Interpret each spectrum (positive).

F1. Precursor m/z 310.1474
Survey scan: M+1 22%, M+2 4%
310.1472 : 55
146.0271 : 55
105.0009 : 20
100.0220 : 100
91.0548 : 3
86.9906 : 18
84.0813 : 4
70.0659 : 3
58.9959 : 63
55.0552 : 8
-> Unassigned. Retention 191 s. Energy setting: 60.

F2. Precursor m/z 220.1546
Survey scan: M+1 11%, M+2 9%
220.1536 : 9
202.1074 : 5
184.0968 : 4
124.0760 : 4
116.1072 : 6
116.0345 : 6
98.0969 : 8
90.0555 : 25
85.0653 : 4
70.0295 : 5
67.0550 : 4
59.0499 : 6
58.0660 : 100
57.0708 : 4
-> Ion formula C10H22NO4+; adduct and structure open. Estimated probability 0.99. Retention 193 s. Energy setting: 60.

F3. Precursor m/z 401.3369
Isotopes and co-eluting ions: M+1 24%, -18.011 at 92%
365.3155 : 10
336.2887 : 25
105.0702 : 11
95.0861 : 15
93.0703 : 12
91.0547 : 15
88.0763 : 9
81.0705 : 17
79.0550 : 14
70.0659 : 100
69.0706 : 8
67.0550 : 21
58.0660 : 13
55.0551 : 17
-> Fragments: 95.0861 C7H11+, 91.0547 C7H7+, 81.0705 C6H9+, 70.0659 C4H8N+, 67.0550 C5H7+, 55.0551 C4H7+. Ion formula probably C22H45N2O4+. Estimated probability 0.69. Retention 257 s. Energy setting: 60.

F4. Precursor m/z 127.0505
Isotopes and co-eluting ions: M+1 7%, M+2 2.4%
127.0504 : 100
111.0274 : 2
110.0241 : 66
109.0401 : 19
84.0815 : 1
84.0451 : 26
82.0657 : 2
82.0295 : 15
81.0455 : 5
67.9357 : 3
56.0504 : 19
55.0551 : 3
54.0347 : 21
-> Thymine, C5H6N2O2, [M+H]+, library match (level 2). SMILES Cc1c[nH]c(=O)[nH]c1=O. Retention 174 s. Energy setting: 60.

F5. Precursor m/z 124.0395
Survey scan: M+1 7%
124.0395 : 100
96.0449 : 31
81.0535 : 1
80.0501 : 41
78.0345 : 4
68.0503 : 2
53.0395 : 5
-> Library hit: nicotinic acid; C6H5NO2; [M+H]+; O=C(O)c1cccnc1. Ambiguous: Isonicotinic acid (O=C(O)c1ccncc1) fits too. Retention 168 s. Energy setting: 60.

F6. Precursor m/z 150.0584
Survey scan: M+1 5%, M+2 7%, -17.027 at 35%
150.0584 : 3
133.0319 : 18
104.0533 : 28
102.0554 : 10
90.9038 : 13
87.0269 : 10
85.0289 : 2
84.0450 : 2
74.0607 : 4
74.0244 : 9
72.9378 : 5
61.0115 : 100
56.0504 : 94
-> Peaks explained: 133.0319 C5H9O2S+, 104.0533 C4H10NS+, 102.0554 C4H8NO2+, 87.0269 C4H7S+, 61.0115 C2H5S+, 56.0504 C3H6N+. Methionine, CSCCC(N)C(=O)O; C5H11NO2S, [M+H]+. No standard was run. Likely class: Carboxylic acids and derivatives. Estimated probability 0.91. Retention 155 s. Energy setting: 60.
Chance of each structure for C5H11NO2S [M+H]+: Methionine, CSCCC(N)C(=O)O 91%; something else 9%

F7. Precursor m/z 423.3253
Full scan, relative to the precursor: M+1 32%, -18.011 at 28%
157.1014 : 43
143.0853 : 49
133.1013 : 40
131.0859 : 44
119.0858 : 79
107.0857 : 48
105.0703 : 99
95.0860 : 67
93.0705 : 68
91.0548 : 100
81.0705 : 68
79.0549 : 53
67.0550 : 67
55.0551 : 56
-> Ion formula C29H43O2+; adduct and structure open. Estimated probability 0.91. Retention 270 s. Energy setting: 60.

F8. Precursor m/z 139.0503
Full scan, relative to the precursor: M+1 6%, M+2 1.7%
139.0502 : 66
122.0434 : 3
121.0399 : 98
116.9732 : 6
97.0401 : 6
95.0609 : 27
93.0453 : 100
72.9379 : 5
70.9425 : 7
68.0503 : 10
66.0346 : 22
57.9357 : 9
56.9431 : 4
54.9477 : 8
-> Neutral losses: H2O (water) to 121.0399, CO2 (carbon dioxide) to 95.0609, CH2O2 (formic acid (or H2O + CO)) to 93.0453. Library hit: Urocanic acid; C6H6N2O2; [M+H]+; O=C(O)C=Cc1cnc[nH]1. Retention 157 s. Energy setting: 60.

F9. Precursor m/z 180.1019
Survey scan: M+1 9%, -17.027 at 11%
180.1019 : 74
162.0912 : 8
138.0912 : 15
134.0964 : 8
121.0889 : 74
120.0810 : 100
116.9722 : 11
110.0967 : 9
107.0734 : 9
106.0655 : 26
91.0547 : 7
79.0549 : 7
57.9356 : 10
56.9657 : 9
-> Fragment formulas: 138.0912 C8H12NO+, 120.0810 C8H10N+, 106.0655 C7H8N+. Ion formula C10H14NO2+; adduct and structure open. Likely class: Pyridines and derivatives. Estimated probability 1.00. Retention 225 s. Energy setting: 60.

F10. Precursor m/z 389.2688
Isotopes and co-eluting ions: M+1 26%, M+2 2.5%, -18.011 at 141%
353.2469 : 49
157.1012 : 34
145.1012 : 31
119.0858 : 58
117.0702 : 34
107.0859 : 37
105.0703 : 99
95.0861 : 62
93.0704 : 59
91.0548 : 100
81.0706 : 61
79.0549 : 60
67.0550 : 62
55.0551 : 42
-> Ion formula C24H37O4+; adduct and structure open. Estimated probability 0.98. Retention 240 s. Energy setting: 60.

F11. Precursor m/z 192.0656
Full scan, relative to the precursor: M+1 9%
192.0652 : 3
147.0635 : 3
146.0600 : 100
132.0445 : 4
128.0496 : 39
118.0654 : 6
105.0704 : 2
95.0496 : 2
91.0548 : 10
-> The precursor loses CH2O2 (formic acid (or H2O + CO)) to 146.0600. Characteristic ions: 91.0548 benzyl/tropylium. [M+H]+, C10H9NO3, O=C(O)CC1C(=O)Nc2ccccc21, (2-oxo-2,3-dihydro-1H-indol-3-yl)acetic acid [level 2] Alternative with the same formula: 2-oxo-1,2,3,4-tetrahydroquinoline-4-carboxylic acid (O=C1CC(C(=O)O)c2ccccc2N1). Retention 214 s. Energy setting: 60.

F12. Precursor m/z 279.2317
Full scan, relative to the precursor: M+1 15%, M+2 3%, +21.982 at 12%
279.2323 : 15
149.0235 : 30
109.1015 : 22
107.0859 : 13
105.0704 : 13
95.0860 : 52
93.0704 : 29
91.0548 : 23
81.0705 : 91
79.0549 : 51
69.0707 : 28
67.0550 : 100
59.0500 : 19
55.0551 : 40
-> Main product ions: 95.0860 C7H11+, 93.0704 C7H9+, 81.0705 C6H9+, 79.0549 C6H7+, 67.0550 C5H7+, 55.0551 C4H7+. Ion formula C18H31O2+; adduct and structure open. Estimated probability 1.00. Retention 268 s. Energy setting: 60.

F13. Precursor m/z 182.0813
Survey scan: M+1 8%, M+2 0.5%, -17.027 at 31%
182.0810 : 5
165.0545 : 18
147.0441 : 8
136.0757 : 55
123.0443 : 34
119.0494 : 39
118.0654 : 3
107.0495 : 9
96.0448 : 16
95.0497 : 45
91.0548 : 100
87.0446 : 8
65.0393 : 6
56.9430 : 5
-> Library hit: Tyrosine; C9H11NO3; [M+H]+; NC(Cc1ccc(O)cc1)C(=O)O. Retention 168 s. Energy setting: 60.

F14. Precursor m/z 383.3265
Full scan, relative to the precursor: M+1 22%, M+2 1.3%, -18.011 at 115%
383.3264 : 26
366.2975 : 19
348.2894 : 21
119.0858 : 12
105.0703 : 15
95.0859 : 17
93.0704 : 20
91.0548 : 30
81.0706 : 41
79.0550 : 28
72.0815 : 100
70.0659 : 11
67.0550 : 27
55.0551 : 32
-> Ion C22H43N2O3+, likely [M+H]+ of C22H42N2O3; structure open. Estimated probability 0.93. Retention 279 s. Energy setting: 60.

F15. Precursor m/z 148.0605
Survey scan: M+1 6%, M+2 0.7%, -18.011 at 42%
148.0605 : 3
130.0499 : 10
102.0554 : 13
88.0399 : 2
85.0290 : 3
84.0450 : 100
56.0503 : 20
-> glutamic acid, NC(CCC(=O)O)C(=O)O; C5H9NO4, [M+H]+. No standard was run. Likely class: Carboxylic acids and derivatives. Estimated probability 0.93. Retention 89 s. Energy setting: 60.
Chance of each structure for C5H9NO4 [M+H]+: glutamic acid, NC(CCC(=O)O)C(=O)O 93%; something else 7%

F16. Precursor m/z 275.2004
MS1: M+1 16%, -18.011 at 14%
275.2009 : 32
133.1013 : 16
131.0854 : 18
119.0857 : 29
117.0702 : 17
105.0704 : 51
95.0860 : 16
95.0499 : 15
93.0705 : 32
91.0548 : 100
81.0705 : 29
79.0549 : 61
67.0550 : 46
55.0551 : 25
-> Fragment formulas: 91.0548 C7H7+, 79.0549 C6H7+. Ion formula C18H27O2+; adduct and structure open. Estimated probability 1.00. Retention 260 s. Energy setting: 60.

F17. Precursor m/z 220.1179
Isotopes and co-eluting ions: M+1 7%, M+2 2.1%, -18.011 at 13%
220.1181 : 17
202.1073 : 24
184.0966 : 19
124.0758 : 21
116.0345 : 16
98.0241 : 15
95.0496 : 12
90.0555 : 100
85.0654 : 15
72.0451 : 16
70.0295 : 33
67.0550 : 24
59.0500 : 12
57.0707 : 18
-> The precursor loses H2O (water) to 202.1073. [M+H]+, C9H17NO5, CC(C)(CO)C(O)C(=O)NCCC(=O)O, pantothenic acid [level 2]. Retention 180 s. Energy setting: 60.

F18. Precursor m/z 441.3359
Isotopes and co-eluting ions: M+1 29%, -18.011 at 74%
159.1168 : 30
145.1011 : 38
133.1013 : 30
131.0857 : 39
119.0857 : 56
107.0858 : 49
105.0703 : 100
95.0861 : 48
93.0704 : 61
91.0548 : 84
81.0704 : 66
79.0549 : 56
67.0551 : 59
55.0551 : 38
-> Precursor ion composition C29H45O3+; no structure assigned. Retention 268 s. Energy setting: 60.

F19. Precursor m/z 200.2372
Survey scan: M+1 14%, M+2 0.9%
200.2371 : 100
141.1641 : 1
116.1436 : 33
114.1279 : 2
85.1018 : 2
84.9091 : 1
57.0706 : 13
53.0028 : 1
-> Ion formula C13H30N+; adduct and structure open. Estimated probability 1.00. Retention 259 s. Energy setting: 60.

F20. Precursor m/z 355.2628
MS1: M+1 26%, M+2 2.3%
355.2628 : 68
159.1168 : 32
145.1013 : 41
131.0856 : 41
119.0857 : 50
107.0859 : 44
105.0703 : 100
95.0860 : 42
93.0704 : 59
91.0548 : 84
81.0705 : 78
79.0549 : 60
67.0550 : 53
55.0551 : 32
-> Ion formula C24H35O2+; adduct and structure open. Estimated probability 0.99. Retention 263 s. Energy setting: 60.

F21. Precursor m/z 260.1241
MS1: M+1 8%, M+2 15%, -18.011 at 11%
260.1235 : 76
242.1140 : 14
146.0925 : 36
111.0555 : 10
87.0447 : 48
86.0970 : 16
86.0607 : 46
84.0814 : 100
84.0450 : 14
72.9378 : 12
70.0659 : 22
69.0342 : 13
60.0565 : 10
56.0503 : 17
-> No confident match or formula. Retention 168 s. Energy setting: 60.

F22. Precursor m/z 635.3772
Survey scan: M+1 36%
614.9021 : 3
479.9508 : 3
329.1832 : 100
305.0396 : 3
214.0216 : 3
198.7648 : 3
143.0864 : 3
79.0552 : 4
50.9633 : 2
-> Unassigned. Retention 266 s. Energy setting: 60.

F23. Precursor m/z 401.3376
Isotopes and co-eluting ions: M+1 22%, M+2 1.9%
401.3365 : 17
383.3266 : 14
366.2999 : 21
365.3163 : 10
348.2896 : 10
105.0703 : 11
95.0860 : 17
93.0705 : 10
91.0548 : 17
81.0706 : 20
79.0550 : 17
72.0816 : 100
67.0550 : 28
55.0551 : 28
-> Ion C22H45N2O4+, likely [M+H]+ of C22H44N2O4; structure open. Estimated probability 0.90. Retention 231 s. Energy setting: 60.

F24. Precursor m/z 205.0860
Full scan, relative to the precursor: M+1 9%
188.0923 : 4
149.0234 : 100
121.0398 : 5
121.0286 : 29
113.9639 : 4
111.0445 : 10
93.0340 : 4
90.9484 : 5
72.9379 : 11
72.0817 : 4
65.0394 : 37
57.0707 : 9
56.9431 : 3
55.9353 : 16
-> Fragment formulas: 149.0234 C8H5O3+, 121.0286 C7H5O2+, 111.0445 C6H7O2+, 65.0394 C5H5+. [M+H-H2O]+ of C12H14O4: Monobutyl phthalate, CCCCOC(=O)c1ccccc1C(=O)O, or an isomer much like it. Estimated probability 0.91. Retention 133 s. Energy setting: 60.
Chance of each structure for C12H14O4 [M+H-H2O]+: Monobutyl phthalate, CCCCOC(=O)c1ccccc1C(=O)O 47%; something else 53%

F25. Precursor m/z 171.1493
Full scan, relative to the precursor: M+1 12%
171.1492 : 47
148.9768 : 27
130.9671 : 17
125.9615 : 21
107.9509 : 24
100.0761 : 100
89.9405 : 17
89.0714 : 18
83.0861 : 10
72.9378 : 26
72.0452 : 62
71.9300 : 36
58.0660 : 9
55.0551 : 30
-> Assigned ions: 100.0761 C5H10NO+, 89.0714 C3H9N2O+, 83.0861 C6H11+, 72.0452 C3H6NO+, 58.0660 C3H8N+, 55.0551 C4H7+. Ion formula C9H19N2O+; adduct and structure open. Estimated probability 0.98. Retention 160 s. Energy setting: 60.

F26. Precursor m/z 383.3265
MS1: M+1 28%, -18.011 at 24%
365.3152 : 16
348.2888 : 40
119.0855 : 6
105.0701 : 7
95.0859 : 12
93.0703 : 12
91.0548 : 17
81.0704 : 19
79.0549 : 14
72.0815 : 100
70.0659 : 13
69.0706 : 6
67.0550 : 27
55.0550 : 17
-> Ion C22H43N2O3+, likely [M+H]+ of C22H42N2O3; structure open. Estimated probability 0.96. Retention 253 s. Energy setting: 60.

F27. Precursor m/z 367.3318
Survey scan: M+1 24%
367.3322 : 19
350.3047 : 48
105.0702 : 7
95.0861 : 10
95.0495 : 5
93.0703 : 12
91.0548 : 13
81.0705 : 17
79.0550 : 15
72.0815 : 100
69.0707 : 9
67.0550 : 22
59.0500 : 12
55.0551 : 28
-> Ion C22H43N2O2+, likely [M+H]+ of C22H42N2O2; structure open. Estimated probability 0.92. Retention 264 s. Energy setting: 60.

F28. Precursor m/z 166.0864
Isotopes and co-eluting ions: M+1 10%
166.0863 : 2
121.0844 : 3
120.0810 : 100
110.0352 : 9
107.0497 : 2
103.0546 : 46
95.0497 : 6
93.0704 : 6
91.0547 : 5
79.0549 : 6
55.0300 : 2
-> Fragments: 120.0810 C8H10N+, 103.0546 C8H7+, 93.0704 C7H9+. [M+H]+ of Phenylalanine (C9H11NO2); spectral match. NC(Cc1ccccc1)C(=O)O. Retention 178 s. Energy setting: 60.

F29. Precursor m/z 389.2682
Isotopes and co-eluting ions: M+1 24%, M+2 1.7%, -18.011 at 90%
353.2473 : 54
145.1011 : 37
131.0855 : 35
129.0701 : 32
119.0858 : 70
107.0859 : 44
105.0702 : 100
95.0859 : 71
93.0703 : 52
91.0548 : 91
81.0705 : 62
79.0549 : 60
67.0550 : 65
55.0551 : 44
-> Ion formula C24H37O4+; adduct and structure open. Estimated probability 0.99. Retention 261 s. Energy setting: 60.

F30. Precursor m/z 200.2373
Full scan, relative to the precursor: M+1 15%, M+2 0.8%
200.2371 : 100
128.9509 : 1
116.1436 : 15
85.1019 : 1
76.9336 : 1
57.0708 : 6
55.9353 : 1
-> Assigned ions: 116.1436 C7H18N+, 85.1019 C6H13+, 57.0708 C4H9+. Ion formula C13H30N+; adduct and structure open. Estimated probability 1.00. Retention 281 s. Energy setting: 60.

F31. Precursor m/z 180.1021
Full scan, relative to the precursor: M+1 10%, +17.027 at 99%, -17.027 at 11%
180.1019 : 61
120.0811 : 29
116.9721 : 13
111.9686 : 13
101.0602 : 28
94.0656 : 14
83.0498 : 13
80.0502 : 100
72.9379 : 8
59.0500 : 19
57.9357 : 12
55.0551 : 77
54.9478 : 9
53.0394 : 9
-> Ion formula C10H14NO2+; adduct and structure open. Estimated probability 0.93. Retention 195 s. Energy setting: 60.
Chance of each structure for C10H14NO2 [M]+: carboxybutylpyridinium, O=C(O)CCCC[n+]1ccccc1 30%; something else 70%

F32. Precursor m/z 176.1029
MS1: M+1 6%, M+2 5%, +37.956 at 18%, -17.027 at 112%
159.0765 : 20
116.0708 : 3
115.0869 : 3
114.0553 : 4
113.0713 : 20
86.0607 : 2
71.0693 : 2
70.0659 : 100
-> Fragment formulas: 159.0765 C6H11N2O3+, 114.0553 C5H8NO2+, 113.0713 C5H9N2O+, 70.0659 C4H8N+. Citrulline, C6H13N3O3, [M+H]+, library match (level 2). SMILES NC(=O)NCCCC(N)C(=O)O. Retention 91 s. Energy setting: 60.

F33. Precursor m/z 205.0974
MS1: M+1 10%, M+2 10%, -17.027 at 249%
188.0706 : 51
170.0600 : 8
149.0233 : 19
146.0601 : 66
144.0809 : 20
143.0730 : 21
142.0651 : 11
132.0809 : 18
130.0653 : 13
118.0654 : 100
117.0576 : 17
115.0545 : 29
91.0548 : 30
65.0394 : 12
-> C11H12N2O2, seen as [M+H]+. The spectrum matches Tryptophan, NC(Cc1c[nH]c2ccccc12)C(=O)O (MSI level 2). Retention 191 s. Energy setting: 60.

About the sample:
Source: Rattus norvegicus
MS platform: Thermo Q Exactive Orbitrap
Health: CCl4-induced liver fibrosis
Material: feces
Dose: 100 mg/kg body weight
Time: 2 weeks
This injection: chromatography: Reversed phase; ACQUITY UPLC HSS T3 (100 x 2.1mm, 1.8um); treatment: 40% CCl4 + corn oil(Two times each week)
Dataset: Bashaga Mongolian medicine anti-liver based on ' intestinal flora-tryptophan metabolism-liver axis ' Study on the mechanism of fiber action
